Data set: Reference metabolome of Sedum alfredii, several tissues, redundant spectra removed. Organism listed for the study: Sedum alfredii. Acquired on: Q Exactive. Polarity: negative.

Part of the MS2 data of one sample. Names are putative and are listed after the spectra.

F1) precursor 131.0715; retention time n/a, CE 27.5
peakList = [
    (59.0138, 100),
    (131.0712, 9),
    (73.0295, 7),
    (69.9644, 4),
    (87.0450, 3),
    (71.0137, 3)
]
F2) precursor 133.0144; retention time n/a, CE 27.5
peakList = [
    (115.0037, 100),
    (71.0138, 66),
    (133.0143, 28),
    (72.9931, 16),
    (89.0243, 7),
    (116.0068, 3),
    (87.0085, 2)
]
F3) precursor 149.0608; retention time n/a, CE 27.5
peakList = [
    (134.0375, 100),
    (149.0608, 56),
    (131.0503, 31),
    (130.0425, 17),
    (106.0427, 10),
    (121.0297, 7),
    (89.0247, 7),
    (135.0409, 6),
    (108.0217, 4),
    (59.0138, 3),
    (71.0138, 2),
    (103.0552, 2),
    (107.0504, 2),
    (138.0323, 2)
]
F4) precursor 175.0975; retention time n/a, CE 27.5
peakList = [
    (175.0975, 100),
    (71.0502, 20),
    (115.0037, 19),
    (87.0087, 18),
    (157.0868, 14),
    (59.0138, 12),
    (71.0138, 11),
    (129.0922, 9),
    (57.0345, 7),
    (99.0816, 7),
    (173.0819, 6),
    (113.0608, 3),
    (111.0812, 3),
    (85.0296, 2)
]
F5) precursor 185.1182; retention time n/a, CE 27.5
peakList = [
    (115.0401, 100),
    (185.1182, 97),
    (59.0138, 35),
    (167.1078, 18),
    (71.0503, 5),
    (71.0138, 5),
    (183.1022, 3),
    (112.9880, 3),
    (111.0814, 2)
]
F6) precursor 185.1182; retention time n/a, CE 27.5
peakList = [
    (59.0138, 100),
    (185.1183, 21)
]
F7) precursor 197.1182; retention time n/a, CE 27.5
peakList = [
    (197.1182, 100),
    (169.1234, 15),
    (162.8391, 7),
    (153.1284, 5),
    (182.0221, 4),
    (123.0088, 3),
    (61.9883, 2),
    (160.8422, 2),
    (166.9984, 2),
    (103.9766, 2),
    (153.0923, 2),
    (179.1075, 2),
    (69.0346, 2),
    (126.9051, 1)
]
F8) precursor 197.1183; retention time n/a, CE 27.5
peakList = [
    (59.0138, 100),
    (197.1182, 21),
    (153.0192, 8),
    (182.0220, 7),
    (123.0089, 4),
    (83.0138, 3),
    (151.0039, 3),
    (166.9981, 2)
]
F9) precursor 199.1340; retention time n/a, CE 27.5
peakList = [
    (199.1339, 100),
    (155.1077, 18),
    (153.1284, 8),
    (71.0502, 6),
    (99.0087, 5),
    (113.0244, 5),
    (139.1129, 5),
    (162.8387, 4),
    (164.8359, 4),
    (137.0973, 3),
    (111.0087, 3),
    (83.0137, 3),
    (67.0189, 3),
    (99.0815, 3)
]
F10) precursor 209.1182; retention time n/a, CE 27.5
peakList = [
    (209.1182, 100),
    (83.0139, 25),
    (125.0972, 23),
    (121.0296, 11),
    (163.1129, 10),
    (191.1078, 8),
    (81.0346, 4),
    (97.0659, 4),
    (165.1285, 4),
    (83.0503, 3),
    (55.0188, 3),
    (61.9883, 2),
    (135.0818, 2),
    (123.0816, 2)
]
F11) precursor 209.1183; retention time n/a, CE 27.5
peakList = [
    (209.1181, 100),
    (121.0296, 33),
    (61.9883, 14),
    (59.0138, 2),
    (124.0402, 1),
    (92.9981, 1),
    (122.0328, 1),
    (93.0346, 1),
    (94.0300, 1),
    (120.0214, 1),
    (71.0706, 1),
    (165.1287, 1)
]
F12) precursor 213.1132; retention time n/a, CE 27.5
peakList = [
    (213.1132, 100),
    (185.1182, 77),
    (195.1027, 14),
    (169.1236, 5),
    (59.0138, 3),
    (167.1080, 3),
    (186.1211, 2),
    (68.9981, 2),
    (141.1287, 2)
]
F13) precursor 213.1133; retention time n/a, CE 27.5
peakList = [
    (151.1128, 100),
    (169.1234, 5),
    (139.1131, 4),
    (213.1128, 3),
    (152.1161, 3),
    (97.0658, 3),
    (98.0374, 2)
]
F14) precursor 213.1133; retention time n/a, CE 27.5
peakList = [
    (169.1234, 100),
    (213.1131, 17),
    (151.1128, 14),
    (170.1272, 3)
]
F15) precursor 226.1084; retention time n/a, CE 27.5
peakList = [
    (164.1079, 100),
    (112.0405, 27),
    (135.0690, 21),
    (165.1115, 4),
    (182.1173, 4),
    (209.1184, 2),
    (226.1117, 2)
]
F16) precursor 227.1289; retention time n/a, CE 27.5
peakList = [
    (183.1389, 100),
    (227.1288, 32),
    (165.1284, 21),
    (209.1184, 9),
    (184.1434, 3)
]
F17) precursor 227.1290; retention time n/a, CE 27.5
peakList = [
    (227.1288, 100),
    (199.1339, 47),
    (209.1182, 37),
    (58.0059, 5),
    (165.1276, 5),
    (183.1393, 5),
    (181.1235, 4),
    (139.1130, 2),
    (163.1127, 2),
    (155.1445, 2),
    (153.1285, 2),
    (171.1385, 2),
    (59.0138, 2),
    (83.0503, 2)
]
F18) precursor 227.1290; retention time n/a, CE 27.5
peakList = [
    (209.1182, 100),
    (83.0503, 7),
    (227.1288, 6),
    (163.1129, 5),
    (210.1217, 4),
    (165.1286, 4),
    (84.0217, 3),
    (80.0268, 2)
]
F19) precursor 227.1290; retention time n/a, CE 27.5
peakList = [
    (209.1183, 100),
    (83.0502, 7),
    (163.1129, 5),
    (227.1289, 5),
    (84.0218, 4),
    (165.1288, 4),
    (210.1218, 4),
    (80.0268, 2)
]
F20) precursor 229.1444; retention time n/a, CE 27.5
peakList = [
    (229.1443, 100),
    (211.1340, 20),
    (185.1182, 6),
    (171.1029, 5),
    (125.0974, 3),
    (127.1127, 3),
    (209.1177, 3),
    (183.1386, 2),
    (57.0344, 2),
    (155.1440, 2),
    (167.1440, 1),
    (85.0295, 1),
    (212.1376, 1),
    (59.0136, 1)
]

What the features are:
F1 (131.0715): Ion formula C6H11O3-; adduct and structure open.
Assigned peaks: 59.0138 = C2H3O2- (C4H8O lost); 73.0295 = C3H5O2- (C3H6O lost); 131.0712 = C6H11O3- precursor
F2 (133.0144): Ion formula C4H5O5-; adduct and structure open. Likely class: Hydroxy acids and derivatives.
Assigned peaks: 71.0138 = C3H3O2- (CH2O3 lost); 72.9931 = C2HO3- (C2H4O2 lost); 89.0243 = C3H5O3- (CO2 lost); 115.0037 = C4H3O4- (H2O lost); 133.0143 = C4H5O5- precursor
F3 (149.0608): Ion formula C9H9O2-; adduct and structure open. Likely class: Phenols.
Assigned peaks: 106.0427 = C7H6O-•; 121.0297 = C7H5O2- (C2H4 lost); 130.0425 = C9H6O-•; 131.0503 = C9H7O- (H2O lost); 134.0375 = C8H6O2-•; 149.0608 = C9H9O2- precursor
F4 (175.0975): Ion formula C8H15O4-; adduct and structure open.
Assigned peaks: 57.0345 = C3H5O-; 59.0138 = C2H3O2-; 71.0138 = C3H3O2-; 71.0502 = C4H7O-; 85.0296 = C4H5O2- (C4H10O2 lost); 87.0087 = C3H3O3- (C5H12O lost); 99.0816 = C6H11O- (C2H4O3 lost); 111.0812 = C7H11O- (CH2O2 + H2O lost); 113.0608 = C6H9O2- (C2H6O2 lost); 129.0922 = C7H13O2- (CH2O2 lost); 157.0868 = C8H13O3- (H2O lost); 175.0975 = C8H15O4- precursor
F5 (185.1182): Ion formula C10H17O3-; adduct and structure open.
Assigned peaks: 59.0138 = C2H3O2-; 71.0138 = C3H3O2-; 71.0503 = C4H7O-; 115.0401 = C5H7O3- (C5H10 lost); 167.1078 = C10H15O2- (H2O lost); 185.1182 = C10H17O3- precursor
F6 (185.1182): Ion formula C10H17O3-; adduct and structure open.
Assigned peaks: 59.0138 = C2H3O2-; 185.1183 = C10H17O3- precursor
F7 (197.1182): Ion formula C11H17O3-; adduct and structure open.
Assigned peaks: 69.0346 = C4H5O-; 153.0923 = C9H13O2- (C2H4O lost); 153.1284 = C10H17O- (CO2 lost); 169.1234 = C10H17O2- (CO lost); 179.1075 = C11H15O2- (H2O lost); 197.1182 = C11H17O3- precursor
F8 (197.1183): Ion formula C11H17O3-; adduct and structure open.
Assigned peaks: 59.0138 = C2H3O2-; 197.1182 = C11H17O3- precursor
F9 (199.1340): Ion formula C11H19O3-; adduct and structure open.
Assigned peaks: 67.0189 = C4H3O-; 71.0502 = C4H7O-; 83.0137 = C4H3O2-; 99.0087 = C4H3O3-; 99.0815 = C6H11O-; 113.0244 = C5H5O3- (C6H14 lost); 137.0973 = C9H13O- (C2H6O2 lost); 139.1129 = C9H15O- (C2H4O2 lost); 153.1284 = C10H17O- (CH2O2 lost); 155.1077 = C9H15O2- (C2H4O lost); 199.1339 = C11H19O3- precursor
F10 (209.1182): Ion formula C12H17O3-; adduct and structure open.
Assigned peaks: 55.0188 = C3H3O-; 81.0346 = C5H5O-; 83.0139 = C4H3O2-; 83.0503 = C5H7O-; 97.0659 = C6H9O-; 121.0296 = C7H5O2- (C5H12O lost); 123.0816 = C8H11O- (C4H6O2 lost); 125.0972 = C8H13O- (C4H4O2 lost); 135.0818 = C9H11O- (C3H6O2 lost); 163.1129 = C11H15O- (CH2O2 lost); 165.1285 = C11H17O- (CO2 lost); 191.1078 = C12H15O2- (H2O lost); 209.1182 = C12H17O3- precursor
F11 (209.1183): Ion formula C12H17O3-; adduct and structure open.
Assigned peaks: 59.0138 = C2H3O2-; 121.0296 = C7H5O2- (C5H12O lost); 209.1181 = C12H17O3- precursor
F12 (213.1132): Ion C11H17O4-, likely [M-H]- of C11H18O4; structure open.
Assigned peaks: 59.0138 = C2H3O2-; 169.1236 = C10H17O2- (CO2 lost); 185.1182 = C10H17O3- (CO lost); 195.1027 = C11H15O3- (H2O lost); 213.1132 = C11H17O4- precursor
F13 (213.1133): Ion C11H17O4-, likely [M-H]- of C11H18O4; structure open. Likely class: Fatty Acyls.
Assigned peaks: 151.1128 = C10H15O- (CH2O3 lost); 169.1234 = C10H17O2- (CO2 lost); 213.1128 = C11H17O4- precursor
F14 (213.1133): Ion C11H17O4-, likely [M-H]- of C11H18O4; structure open.
Assigned peaks: 151.1128 = C10H15O- (CH2O3 lost); 169.1234 = C10H17O2- (CO2 lost); 213.1131 = C11H17O4- precursor
F15 (226.1084): Ion formula C11H16NO4-; adduct and structure open.
Assigned peaks: 112.0405 = C5H6NO2-; 135.0690 = C8H9NO-•; 164.1079 = C10H14NO- (CH2O3 lost); 226.1117 = C11H16NO4- precursor
F16 (227.1289): Ion formula C12H19O4-; adduct and structure open. Likely class: Fatty Acyls.
Assigned peaks: 165.1284 = C11H17O- (CH2O3 lost); 183.1389 = C11H19O2- (CO2 lost); 209.1184 = C12H17O3- (H2O lost); 227.1288 = C12H19O4- precursor
F17 (227.1290): Ion formula C12H19O4-; adduct and structure open.
Assigned peaks: 139.1130 = C9H15O- (C3H4O3 lost); 153.1285 = C10H17O- (C2H2O3 lost); 155.1445 = C10H19O- (C2O3 lost); 163.1127 = C11H15O- (CH2O2 + H2O lost); 181.1235 = C11H17O2- (CH2O2 lost); 183.1393 = C11H19O2- (CO2 lost); 199.1339 = C11H19O3- (CO lost); 209.1182 = C12H17O3- (H2O lost); 227.1288 = C12H19O4- precursor
F18 (227.1290): Ion formula C12H19O4-; adduct and structure open.
Assigned peaks: 83.0503 = C5H7O-; 163.1129 = C11H15O- (CH2O2 + H2O lost); 209.1182 = C12H17O3- (H2O lost); 227.1288 = C12H19O4- precursor
F19 (227.1290): Ion formula C12H19O4-; adduct and structure open.
Assigned peaks: 83.0502 = C5H7O-; 163.1129 = C11H15O- (CH2O2 + H2O lost); 209.1183 = C12H17O3- (H2O lost); 227.1289 = C12H19O4- precursor
F20 (229.1444): Ion formula C12H21O4-; adduct and structure open.
Assigned peaks: 57.0344 = C3H5O-; 85.0295 = C4H5O2-; 125.0974 = C8H13O-; 127.1127 = C8H15O-; 155.1440 = C10H19O- (C2H2O3 lost); 167.1440 = C11H19O- (CH2O3 lost); 171.1029 = C9H15O3- (C3H6O lost); 185.1182 = C10H17O3- (C2H4O lost); 211.1340 = C12H19O3- (H2O lost); 229.1443 = C12H21O4- precursor
